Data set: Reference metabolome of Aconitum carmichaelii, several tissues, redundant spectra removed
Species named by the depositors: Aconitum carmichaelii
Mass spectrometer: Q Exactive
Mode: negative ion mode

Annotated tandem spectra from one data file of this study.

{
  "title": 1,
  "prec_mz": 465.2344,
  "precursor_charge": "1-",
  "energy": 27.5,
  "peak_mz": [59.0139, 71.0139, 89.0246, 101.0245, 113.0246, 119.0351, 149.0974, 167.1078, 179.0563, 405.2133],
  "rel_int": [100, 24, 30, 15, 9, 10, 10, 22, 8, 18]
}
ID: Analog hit: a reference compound | CC(O)C=CC1(O)C(C)C(OC2OC(CO)C(O)C(O)C2O)C(O)CC1(C)C | [M+HCOO]- | delta +14.0157 | +CH2. Ion C21H37O11-, neutral C20H36O9. The formula is firmer than the structure.
Peaks: 405.2133 C19H33O9- (loss of C2H4O2) | 179.0563 C6H11O6- | 119.0351 C4H7O4- | 113.0246 C5H5O3- | 101.0245 C4H5O3- | 89.0246 C3H5O3- | 71.0139 C3H3O2- | 59.0139 C2H3O2-

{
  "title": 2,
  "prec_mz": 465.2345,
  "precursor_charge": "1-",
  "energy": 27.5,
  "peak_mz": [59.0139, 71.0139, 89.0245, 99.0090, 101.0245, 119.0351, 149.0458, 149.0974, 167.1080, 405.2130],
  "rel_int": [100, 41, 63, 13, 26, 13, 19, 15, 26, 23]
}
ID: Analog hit: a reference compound | CC(O)C=CC1(O)C(C)C(OC2OC(CO)C(O)C(O)C2O)C(O)CC1(C)C | [M+HCOO]- | delta +14.0157 | +CH2. Ion C21H37O11-, neutral C20H36O9. Suggests one more CH2 (methylated form or homolog). The scaffold is a hypothesis.
Peaks: 405.2130 C19H33O9- (loss of C2H4O2) | 119.0351 C4H7O4- | 101.0245 C4H5O3- | 89.0245 C3H5O3- | 71.0139 C3H3O2- | 59.0139 C2H3O2-

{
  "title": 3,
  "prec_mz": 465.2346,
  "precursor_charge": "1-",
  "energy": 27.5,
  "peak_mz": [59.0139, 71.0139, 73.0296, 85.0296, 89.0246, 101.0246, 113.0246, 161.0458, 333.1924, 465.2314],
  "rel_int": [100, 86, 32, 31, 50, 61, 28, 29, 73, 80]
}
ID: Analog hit: 1-Octen-3-yl primeveroside | C=CC(CCCCC)OC1OC(COC2OCC(O)C(O)C2O)C(O)C(O)C1O | [M-H]- | delta +44.0262 | +C2H4O. Formula C21H38O11, [M-H]-. The link is tentative.
Peaks: 465.2314 precursor | 333.1924 C16H29O7- (loss of C5H8O4) | 161.0458 C6H9O5- | 113.0246 C5H5O3- | 101.0246 C4H5O3- | 89.0246 C3H5O3- | 85.0296 C4H5O2- | 73.0296 C3H5O2- | 71.0139 C3H3O2- | 59.0139 C2H3O2-

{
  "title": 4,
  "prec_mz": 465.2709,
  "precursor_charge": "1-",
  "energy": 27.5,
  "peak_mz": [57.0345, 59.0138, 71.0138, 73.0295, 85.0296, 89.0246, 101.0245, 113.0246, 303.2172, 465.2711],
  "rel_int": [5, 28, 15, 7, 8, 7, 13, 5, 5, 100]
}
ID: Composition C22H41O10-; not identified further.
Peaks: 465.2711 precursor | 303.2172 C16H31O5- (loss of C6H10O5) | 113.0246 C5H5O3- | 101.0245 C4H5O3- | 89.0246 C3H5O3- | 85.0296 C4H5O2- | 73.0295 C3H5O2- | 71.0138 C3H3O2- | 59.0138 C2H3O2- | 57.0345 C3H5O-

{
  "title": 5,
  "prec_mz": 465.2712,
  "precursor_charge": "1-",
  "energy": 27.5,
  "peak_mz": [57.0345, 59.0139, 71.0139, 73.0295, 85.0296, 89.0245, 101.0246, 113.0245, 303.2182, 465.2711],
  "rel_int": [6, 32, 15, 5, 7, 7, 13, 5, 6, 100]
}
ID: Composition C22H41O10-; not identified further.
Peaks: 465.2711 precursor | 303.2182 C16H31O5- (loss of C6H10O5) | 113.0245 C5H5O3- | 101.0246 C4H5O3- | 89.0245 C3H5O3- | 85.0296 C4H5O2- | 73.0295 C3H5O2- | 71.0139 C3H3O2- | 59.0139 C2H3O2- | 57.0345 C3H5O-

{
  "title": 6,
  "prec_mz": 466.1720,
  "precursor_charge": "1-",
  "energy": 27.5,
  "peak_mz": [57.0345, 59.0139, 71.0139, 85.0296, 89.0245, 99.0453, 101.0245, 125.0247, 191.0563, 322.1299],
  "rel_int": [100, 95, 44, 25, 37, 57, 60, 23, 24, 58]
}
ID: Composition C22H28NO10-; not identified further. Class: Saccharolipids.
Peaks: 322.1299 C16H20NO6- (loss of C6H8O4) | 191.0563 C7H11O6- | 125.0247 C6H5O3- | 101.0245 C4H5O3- | 99.0453 C5H7O2- | 89.0245 C3H5O3- | 85.0296 C4H5O2- | 71.0139 C3H3O2- | 59.0139 C2H3O2- | 57.0345 C3H5O-

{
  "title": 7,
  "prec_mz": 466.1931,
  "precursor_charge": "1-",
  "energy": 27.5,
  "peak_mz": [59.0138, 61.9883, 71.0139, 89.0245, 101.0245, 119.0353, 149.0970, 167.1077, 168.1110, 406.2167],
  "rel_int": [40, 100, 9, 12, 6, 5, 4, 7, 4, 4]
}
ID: Precursor ion composition C19H32NO12-; no structure assigned.
Peaks: 167.1077 C10H15O2- | 119.0353 C4H7O4- | 101.0245 C4H5O3- | 89.0245 C3H5O3- | 71.0139 C3H3O2- | 59.0138 C2H3O2-

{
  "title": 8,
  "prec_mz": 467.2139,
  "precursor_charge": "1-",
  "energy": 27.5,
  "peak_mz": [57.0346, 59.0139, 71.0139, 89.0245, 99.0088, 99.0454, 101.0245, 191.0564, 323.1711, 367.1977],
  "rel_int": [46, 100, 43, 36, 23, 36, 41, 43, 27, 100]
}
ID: Likely formula C20H36O12 ([M-H]-, ion C20H35O12-).
Peaks: 367.1977 C16H31O9- (loss of C4H4O3) | 323.1711 C14H27O8- (loss of C6H8O4) | 191.0564 C7H11O6- | 101.0245 C4H5O3- | 99.0454 C5H7O2- | 99.0088 C4H3O3- | 89.0245 C3H5O3- | 71.0139 C3H3O2- | 59.0139 C2H3O2- | 57.0346 C3H5O-

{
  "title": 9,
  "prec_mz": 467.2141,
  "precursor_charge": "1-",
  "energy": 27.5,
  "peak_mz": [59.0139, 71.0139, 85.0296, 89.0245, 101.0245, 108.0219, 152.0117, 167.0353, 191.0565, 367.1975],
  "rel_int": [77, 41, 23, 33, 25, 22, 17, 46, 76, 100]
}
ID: Likely formula C20H36O12 ([M-H]-, ion C20H35O12-).
Peaks: 367.1975 C16H31O9- (loss of C4H4O3) | 191.0565 C7H11O6- | 167.0353 C8H7O4- | 152.0117 C7H4O4-• | 108.0219 C6H4O2-• | 101.0245 C4H5O3- | 89.0245 C3H5O3- | 85.0296 C4H5O2- | 71.0139 C3H3O2- | 59.0139 C2H3O2-

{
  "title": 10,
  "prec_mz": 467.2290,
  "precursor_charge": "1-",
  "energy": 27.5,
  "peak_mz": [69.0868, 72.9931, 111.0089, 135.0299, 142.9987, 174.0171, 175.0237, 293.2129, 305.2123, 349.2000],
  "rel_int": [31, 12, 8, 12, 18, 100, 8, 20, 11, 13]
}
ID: Likely formula C24H36O9 ([M-H]-, ion C24H35O9-).
Peaks: 305.2123 C19H29O3- (loss of C5H6O6) | 293.2129 C18H29O3- (loss of C6H6O6) | 174.0171 C6H6O6-• | 142.9987 C5H3O5- | 135.0299 C4H7O5- | 111.0089 C5H3O3- | 72.9931 C2HO3-

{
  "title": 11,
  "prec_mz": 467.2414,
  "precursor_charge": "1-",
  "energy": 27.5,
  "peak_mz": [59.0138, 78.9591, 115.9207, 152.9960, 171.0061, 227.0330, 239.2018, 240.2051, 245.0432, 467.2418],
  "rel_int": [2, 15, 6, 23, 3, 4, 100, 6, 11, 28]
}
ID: lysophosphatidylglycerol; LPG 15:1; C21H41O9P; [M-H]-.
Peaks: 467.2418 precursor | 245.0432 C6H14O8P- | 239.2018 C15H27O2- | 227.0330 C6H12O7P- | 152.9960 C3H6O5P- | 78.9591 O3P-

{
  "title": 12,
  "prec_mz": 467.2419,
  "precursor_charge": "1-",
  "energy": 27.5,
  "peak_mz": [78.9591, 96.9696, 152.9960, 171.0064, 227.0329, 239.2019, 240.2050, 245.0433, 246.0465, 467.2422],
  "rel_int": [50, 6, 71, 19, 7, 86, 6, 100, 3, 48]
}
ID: Level 3: LPG 15:1 | C21H41O9P | [M-H]-.
Peaks: 467.2422 precursor | 245.0433 C6H14O8P- | 239.2019 C15H27O2- | 227.0329 C6H12O7P- | 171.0064 C3H8O6P- | 152.9960 C3H6O5P- | 96.9696 H2O4P- | 78.9591 O3P-

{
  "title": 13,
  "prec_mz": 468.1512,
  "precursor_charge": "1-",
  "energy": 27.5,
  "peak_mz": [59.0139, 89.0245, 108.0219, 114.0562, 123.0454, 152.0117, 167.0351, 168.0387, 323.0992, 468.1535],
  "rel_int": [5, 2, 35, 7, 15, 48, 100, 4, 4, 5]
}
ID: Formula C21H27NO11 ([M-H]-), rings plus double bonds: 9. No structure assigned.
Peaks: 468.1535 precursor | 323.0992 C12H19O10- (loss of C9H7NO) | 167.0351 C8H7O4- | 152.0117 C7H4O4-• | 123.0454 C7H7O2- | 114.0562 C5H8NO2- | 108.0219 C6H4O2-• | 59.0139 C2H3O2-

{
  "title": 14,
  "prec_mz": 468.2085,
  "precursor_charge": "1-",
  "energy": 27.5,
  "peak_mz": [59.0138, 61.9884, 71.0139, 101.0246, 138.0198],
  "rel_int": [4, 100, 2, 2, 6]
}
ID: Precursor ion composition C19H34NO12-; no structure assigned.
Peaks: 138.0198 C6H4NO3- | 59.0138 C2H3O2-

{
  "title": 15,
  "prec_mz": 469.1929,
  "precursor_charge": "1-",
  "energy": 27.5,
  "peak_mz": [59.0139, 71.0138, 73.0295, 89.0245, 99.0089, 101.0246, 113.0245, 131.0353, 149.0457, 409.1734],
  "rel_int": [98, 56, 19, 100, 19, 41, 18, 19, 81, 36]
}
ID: Composition C19H33O13-; not identified further.
Peaks: 409.1734 C17H29O11- (loss of C2H4O2) | 149.0457 C5H9O5- | 131.0353 C5H7O4- | 113.0245 C5H5O3- | 101.0246 C4H5O3- | 99.0089 C4H3O3- | 89.0245 C3H5O3- | 73.0295 C3H5O2- | 71.0138 C3H3O2- | 59.0139 C2H3O2-

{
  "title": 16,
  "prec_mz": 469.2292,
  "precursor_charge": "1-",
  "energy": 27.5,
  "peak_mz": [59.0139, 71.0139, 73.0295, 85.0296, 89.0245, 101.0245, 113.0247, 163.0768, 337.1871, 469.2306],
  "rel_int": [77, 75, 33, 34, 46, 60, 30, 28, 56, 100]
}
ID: Likely formula C20H38O12 ([M-H]-, ion C20H37O12-). Class: Fatty Acyls.
Peaks: 469.2306 precursor | 337.1871 C15H29O8- (loss of C5H8O4) | 163.0768 C10H11O2- | 113.0247 C5H5O3- | 101.0245 C4H5O3- | 89.0245 C3H5O3- | 85.0296 C4H5O2- | 73.0295 C3H5O2- | 71.0139 C3H3O2- | 59.0139 C2H3O2-

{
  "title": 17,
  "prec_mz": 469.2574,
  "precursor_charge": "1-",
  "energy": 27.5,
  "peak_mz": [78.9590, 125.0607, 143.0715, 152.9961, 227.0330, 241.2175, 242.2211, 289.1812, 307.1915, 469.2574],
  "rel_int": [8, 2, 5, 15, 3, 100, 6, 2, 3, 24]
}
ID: Lipid: LPG 15:0 (C21H43O9P, [M-H]-).
Peaks: 469.2574 precursor | 241.2175 C15H29O2- | 152.9961 C3H6O5P- | 143.0715 C7H11O3- | 78.9590 O3P-

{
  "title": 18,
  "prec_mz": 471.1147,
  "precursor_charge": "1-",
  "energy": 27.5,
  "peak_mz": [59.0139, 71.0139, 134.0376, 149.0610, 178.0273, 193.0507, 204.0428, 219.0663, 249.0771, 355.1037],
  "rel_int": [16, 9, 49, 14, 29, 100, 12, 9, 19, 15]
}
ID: Likely formula C20H24O13 ([M-H]-, ion C20H23O13-).
Peaks: 355.1037 C16H19O9- (loss of C4H4O4) | 249.0771 C13H13O5- | 219.0663 C12H11O4- | 204.0428 C11H8O4-• | 193.0507 C10H9O4- | 178.0273 C9H6O4-• | 149.0610 C9H9O2- | 134.0376 C8H6O2-• | 71.0139 C3H3O2- | 59.0139 C2H3O2-
Ranked candidates for C20H24O13 [M-H]-: COc1cc(C=CC(=O)OC(CC(=O)O)C(=O)O)ccc1OC1OC(CO)C(O)C(O)C1O (in silico): 13% | none of these: 87%

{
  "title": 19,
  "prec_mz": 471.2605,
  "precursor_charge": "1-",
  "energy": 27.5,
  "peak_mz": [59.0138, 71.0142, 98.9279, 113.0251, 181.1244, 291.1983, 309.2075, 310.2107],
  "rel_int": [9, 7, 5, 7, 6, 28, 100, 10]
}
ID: Likely formula C24H40O9 ([M-H]-, ion C24H39O9-).
Peaks: 309.2075 C18H29O4- (loss of C6H10O5) | 181.1244 C11H17O2- | 113.0251 C5H5O3- | 71.0142 C3H3O2- | 59.0138 C2H3O2-

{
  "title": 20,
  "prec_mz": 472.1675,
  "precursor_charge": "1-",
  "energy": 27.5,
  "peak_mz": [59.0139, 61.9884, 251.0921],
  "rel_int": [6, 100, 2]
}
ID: Level 4: C17H30NO14-.
Peaks: 59.0139 C2H3O2-
